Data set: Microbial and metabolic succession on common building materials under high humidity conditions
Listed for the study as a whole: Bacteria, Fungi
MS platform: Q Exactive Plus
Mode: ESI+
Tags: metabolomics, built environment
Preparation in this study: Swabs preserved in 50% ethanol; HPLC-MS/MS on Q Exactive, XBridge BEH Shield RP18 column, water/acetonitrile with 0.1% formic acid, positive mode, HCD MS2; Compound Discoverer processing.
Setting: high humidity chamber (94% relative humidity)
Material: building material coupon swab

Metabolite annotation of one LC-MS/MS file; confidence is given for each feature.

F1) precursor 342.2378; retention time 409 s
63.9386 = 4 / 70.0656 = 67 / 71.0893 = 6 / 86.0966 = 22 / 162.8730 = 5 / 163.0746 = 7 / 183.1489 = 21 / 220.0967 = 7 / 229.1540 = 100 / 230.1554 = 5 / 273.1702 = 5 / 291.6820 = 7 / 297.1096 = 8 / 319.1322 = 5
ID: diprotin A, CCC(C)C(N)C(=O)N1CCCC1C(=O)NC(C(=O)O)C(C)CC or a close isomer (C17H31N3O4, [M+H]+). Class: Carboxylic acids and derivatives.
Assigned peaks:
  70.0656 = C4H8N+
  86.0966 = C5H12N+
  163.0746 = C10H11O2+
  183.1489 = C10H19N2O+
  229.1540 = C11H21N2O3+
Ranked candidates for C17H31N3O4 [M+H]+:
  diprotin A, CCC(C)C(N)C(=O)N1CCCC1C(=O)NC(C(=O)O)C(C)CC: 0.15
  Leu-Pro-Ile, CCC(C)C(NC(=O)C1CCCN1C(=O)C(N)CC(C)C)C(=O)O: 0.04
  Ile-Pro-Leu, CCC(C)C(N)C(=O)N1CCCC1C(=O)NC(CC(C)C)C(=O)O: 0.04
  not listed: 0.77

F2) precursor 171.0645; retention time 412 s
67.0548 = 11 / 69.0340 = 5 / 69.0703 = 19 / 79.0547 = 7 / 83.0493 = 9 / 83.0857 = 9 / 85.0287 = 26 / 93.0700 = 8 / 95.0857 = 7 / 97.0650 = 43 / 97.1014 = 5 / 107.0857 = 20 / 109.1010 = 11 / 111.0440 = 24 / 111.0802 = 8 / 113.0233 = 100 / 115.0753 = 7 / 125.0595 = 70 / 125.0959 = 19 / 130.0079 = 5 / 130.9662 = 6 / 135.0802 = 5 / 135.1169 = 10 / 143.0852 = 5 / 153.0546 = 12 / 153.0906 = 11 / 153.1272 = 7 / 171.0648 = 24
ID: The ion is C8H11O4+.
Assigned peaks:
  67.0548 = C5H7+
  69.0340 = C4H5O+
  69.0703 = C5H9+
  79.0547 = C6H7+ (C2H4O4 lost)
  83.0493 = C5H7O+ (C3H4O3 lost)
  83.0857 = C6H11+ (C2O4 lost)
  85.0287 = C4H5O2+ (C4H6O2 lost)
  93.0700 = C7H9+ (CH2O4 lost)
  97.0650 = C6H9O+ (C2H2O3 lost)
  111.0440 = C6H7O2+ (C2H4O2 lost)
  113.0233 = C5H5O3+ (C3H6O lost)
  115.0753 = C6H11O2+ (C2O2 lost)
  125.0595 = C7H9O2+ (CH2O2 lost)
  153.0546 = C8H9O3+ (H2O lost)
  171.0648 = precursor

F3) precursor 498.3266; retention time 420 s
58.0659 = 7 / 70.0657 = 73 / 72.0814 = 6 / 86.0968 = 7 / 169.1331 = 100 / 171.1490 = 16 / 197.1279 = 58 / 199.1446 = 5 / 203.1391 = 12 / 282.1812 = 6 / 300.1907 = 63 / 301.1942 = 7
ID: Likely formula C24H43N5O6 ([M+H]+, ion C24H44N5O6+).
Assigned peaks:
  58.0659 = C3H8N+
  70.0657 = C4H8N+
  72.0814 = C4H10N+
  86.0968 = C5H12N+
  169.1331 = C9H17N2O+
  171.1490 = C9H19N2O+
  197.1279 = C10H17N2O2+
  199.1446 = C10H19N2O2+
  203.1391 = C9H19N2O3+
  282.1812 = C14H24N3O3+
  300.1907 = C14H26N3O4+

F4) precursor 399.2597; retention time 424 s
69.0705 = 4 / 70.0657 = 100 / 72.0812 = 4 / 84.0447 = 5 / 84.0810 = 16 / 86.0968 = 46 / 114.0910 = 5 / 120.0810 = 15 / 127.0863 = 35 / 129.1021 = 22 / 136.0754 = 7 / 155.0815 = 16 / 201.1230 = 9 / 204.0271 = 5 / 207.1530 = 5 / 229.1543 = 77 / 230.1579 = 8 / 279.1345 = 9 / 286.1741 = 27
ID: Likely formula C19H34N4O5 ([M+H]+, ion C19H35N4O5+).
Assigned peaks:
  69.0705 = C5H9+
  70.0657 = C4H8N+
  72.0812 = C4H10N+
  84.0447 = C4H6NO+
  84.0810 = C5H10N+
  86.0968 = C5H12N+
  114.0910 = C6H12NO+
  120.0810 = C8H10N+
  127.0863 = C6H11N2O+
  129.1021 = C6H13N2O+
  136.0754 = C8H10NO+
  155.0815 = C7H11N2O2+
  201.1230 = C9H17N2O3+
  229.1543 = C11H21N2O3+
Ranked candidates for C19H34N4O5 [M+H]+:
  CC(C)CC(N)C(=O)NCC(=O)N1CCCC1C(=O)NC(CC(C)C)C(=O)O (in silico): 0.04
  CCC(C)C(NC(=O)C1CCCN1C(=O)CNC(=O)C(N)CC(C)C)C(=O)O (in silico): 0.03
  CCC(C)C(N)C(=O)NCC(=O)N1CCCC1C(=O)NC(CC(C)C)C(=O)O (in silico): 0.03
  not listed: 0.90

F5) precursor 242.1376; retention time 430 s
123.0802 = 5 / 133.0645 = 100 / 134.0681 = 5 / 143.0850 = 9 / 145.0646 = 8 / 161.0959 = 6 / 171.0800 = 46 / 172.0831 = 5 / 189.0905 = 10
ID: Likely formula C12H16O4 ([M+NH4]+, ion C12H20NO4+).
Assigned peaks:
  123.0802 = C8H11O+
  133.0645 = C9H9O+
  143.0850 = C11H11+ (CH9NO4 lost)
  145.0646 = C10H9O+ (C2H11NO3 lost)
  161.0959 = C11H13O+ (CH7NO3 lost)
  171.0800 = C12H11O+ (H9NO3 lost)
  189.0905 = C12H13O2+ (2 H2O + NH3 lost)
Ranked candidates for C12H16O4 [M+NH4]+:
  1-(1,3-Dihydro-4-hydroxy-1-isobenzofuran, CC(O)C(O)CC1OCc2c(O)cccc21: 0.13
  5-[3-hydroxy-2-(hydroxymethyl)phenyl]pent-4-ene-2,3-diol, CC(O)C(O)C=Cc1cccc(O)c1CO: 0.10
  not listed: 0.77

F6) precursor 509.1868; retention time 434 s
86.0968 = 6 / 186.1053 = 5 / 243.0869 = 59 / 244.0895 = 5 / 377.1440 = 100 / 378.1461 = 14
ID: Likely formula C22H28N4O10 ([M+H]+, ion C22H29N4O10+). Class: Pteridines and derivatives.
Assigned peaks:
  86.0968 = C5H12N+
Ranked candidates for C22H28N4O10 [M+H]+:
  Lampteroflavin, Cc1cc2nc3c(=O)[nH]c(=O)nc-3n(CC(O)C(O)C(O)COC3OC(CO)C(O)C3O)c2cc1C: 0.19
  Cc1cc2nc3c(=O)n(C4OC(CO)C(O)C4O)c(=O)nc-3n(CC(O)C(O)C(O)CO)c2cc1C (in silico): 0.15
  not listed: 0.66

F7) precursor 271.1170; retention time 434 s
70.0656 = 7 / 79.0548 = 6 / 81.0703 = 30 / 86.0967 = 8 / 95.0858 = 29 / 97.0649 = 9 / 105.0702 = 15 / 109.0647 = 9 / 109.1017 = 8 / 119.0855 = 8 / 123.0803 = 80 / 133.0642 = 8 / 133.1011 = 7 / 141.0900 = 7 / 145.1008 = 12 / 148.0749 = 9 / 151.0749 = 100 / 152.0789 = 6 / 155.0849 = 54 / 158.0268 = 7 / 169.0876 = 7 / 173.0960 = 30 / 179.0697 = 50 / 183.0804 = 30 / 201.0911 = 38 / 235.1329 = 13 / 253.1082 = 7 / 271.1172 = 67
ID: Ion formula probably C13H19O6+. May be an in-source fragment.
Assigned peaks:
  79.0548 = C6H7+
  81.0703 = C6H9+
  95.0858 = C7H11+
  97.0649 = C6H9O+
  105.0702 = C8H9+
  109.0647 = C7H9O+
  109.1017 = C8H13+
  119.0855 = C9H11+
  123.0803 = C8H11O+
  133.0642 = C9H9O+
  133.1011 = C10H13+
  141.0900 = C8H13O2+
  145.1008 = C11H13+
  151.0749 = C9H11O2+
  155.0849 = C12H11+
  173.0960 = C12H13O+ (CH6O5 lost)
  179.0697 = C10H11O3+ (C3H8O3 lost)
  271.1172 = precursor

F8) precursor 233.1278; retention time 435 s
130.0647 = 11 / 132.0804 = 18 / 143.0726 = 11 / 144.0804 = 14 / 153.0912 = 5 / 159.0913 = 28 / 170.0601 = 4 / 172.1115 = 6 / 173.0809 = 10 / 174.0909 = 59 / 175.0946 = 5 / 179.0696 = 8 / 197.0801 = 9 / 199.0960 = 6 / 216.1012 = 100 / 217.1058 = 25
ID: Level 3: C13H16N2O2 | [M+H]+ | Tryptophan ethyl ester or isomer | CCOC(=O)C(N)Cc1c[nH]c2ccccc12.
Assigned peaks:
  130.0647 = C9H8N+
  132.0804 = C9H10N+
  143.0726 = C10H9N+•
  144.0804 = C10H10N+ (C3H7NO2 lost)
  159.0913 = C10H11N2+ (C3H6O2 lost)
  170.0601 = C11H8NO+ (C2H9NO lost)
  172.1115 = C12H14N+ (CH3NO2 lost)
  174.0909 = C11H12NO+ (C2H5NO lost)
  216.1012 = C13H14NO2+ (NH3 lost)

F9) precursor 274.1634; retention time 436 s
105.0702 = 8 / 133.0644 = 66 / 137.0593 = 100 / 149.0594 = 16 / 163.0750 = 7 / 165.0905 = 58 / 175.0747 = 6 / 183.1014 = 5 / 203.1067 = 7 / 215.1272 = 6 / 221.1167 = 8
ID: Likely formula C13H20O5 ([M+NH4]+, ion C13H24NO5+).
Assigned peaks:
  105.0702 = C8H9+
  133.0644 = C9H9O+
  137.0593 = C8H9O2+
  149.0594 = C9H9O2+
  163.0750 = C10H11O2+
  165.0905 = C10H13O2+
  175.0747 = C11H11O2+ (C2H13NO3 lost)
  183.1014 = C10H15O3+ (C3H9NO2 lost)
  203.1067 = C13H15O2+ (H9NO3 lost)
  215.1272 = C11H19O4+ (C2H5NO lost)
  221.1167 = C13H17O3+ (2 H2O + NH3 lost)
Ranked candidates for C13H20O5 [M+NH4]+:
  2-[4-(3-Hydroxypropyl)-2-methoxyphenoxy]-1,3-propanediol, COc1cc(CCCO)ccc1OC(CO)CO: 0.34
  not listed: 0.66

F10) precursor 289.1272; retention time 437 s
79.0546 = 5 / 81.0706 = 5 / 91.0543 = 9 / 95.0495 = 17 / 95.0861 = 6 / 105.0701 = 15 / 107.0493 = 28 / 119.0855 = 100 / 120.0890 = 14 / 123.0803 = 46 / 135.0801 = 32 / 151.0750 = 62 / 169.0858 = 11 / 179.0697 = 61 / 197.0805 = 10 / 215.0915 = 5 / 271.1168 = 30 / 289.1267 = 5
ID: Likely formula C13H20O7 ([M+H]+, ion C13H21O7+).
Assigned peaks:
  79.0546 = C6H7+
  81.0706 = C6H9+
  91.0543 = C7H7+
  95.0495 = C6H7O+
  95.0861 = C7H11+
  105.0701 = C8H9+
  107.0493 = C7H7O+
  119.0855 = C9H11+
  123.0803 = C8H11O+
  135.0801 = C9H11O+
  151.0750 = C9H11O2+
  169.0858 = C9H13O3+
  179.0697 = C10H11O3+
  197.0805 = C10H13O4+ (C3H8O3 lost)
  215.0915 = C10H15O5+ (C3H6O2 lost)
  271.1168 = C13H19O6+ (H2O lost)
  289.1267 = precursor

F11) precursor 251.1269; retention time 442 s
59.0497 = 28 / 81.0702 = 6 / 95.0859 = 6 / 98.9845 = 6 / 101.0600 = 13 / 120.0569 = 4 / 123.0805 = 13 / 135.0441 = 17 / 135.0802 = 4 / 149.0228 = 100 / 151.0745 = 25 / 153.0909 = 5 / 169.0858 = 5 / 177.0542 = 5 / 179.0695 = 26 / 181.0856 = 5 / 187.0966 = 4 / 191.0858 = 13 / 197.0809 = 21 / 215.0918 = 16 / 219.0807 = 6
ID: Likely formula C14H18O4 ([M+H]+, ion C14H19O4+).
Assigned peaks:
  59.0497 = C3H7O+
  81.0702 = C6H9+
  95.0859 = C7H11+
  101.0600 = C5H9O2+
  123.0805 = C8H11O+
  135.0441 = C8H7O2+
  135.0802 = C9H11O+
  149.0228 = C8H5O3+
  151.0745 = C9H11O2+
  153.0909 = C9H13O2+ (C5H6O2 lost)
  169.0858 = C9H13O3+ (C5H6O lost)
  177.0542 = C10H9O3+ (C4H10O lost)
  179.0695 = C10H11O3+ (C4H8O lost)
  181.0856 = C10H13O3+ (C4H6O lost)
  187.0966 = C9H15O4+ (C5H4 lost)
  197.0809 = C10H13O4+ (C4H6 lost)

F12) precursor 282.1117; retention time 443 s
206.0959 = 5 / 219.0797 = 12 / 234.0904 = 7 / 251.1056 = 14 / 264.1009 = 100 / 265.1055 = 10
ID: Likely formula C17H15NO3 ([M+H]+, ion C17H16NO3+).
Assigned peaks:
  206.0959 = C15H12N+ (C2H4O3 lost)
  219.0797 = C16H11O+ (CH5NO2 lost)
  234.0904 = C16H12NO+ (CH4O2 lost)
  264.1009 = C17H14NO2+ (H2O lost)
Ranked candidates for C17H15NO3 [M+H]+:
  Noroliveroline, OC1c2ccccc2-c2c3c(cc4c2C1NCC4)OCO3: 0.22
  ON1CCc2cc3c(c4c2C1Cc1ccccc1-4)OCO3 (in silico): 0.07
  CC1(O)c2ccccc2C2NC(=O)OC2c2ccccc21: 0.06
  OC(c1ccccc1)C1NC=Cc2cc3c(cc21)OCO3 (in silico): 0.03
  not listed: 0.62
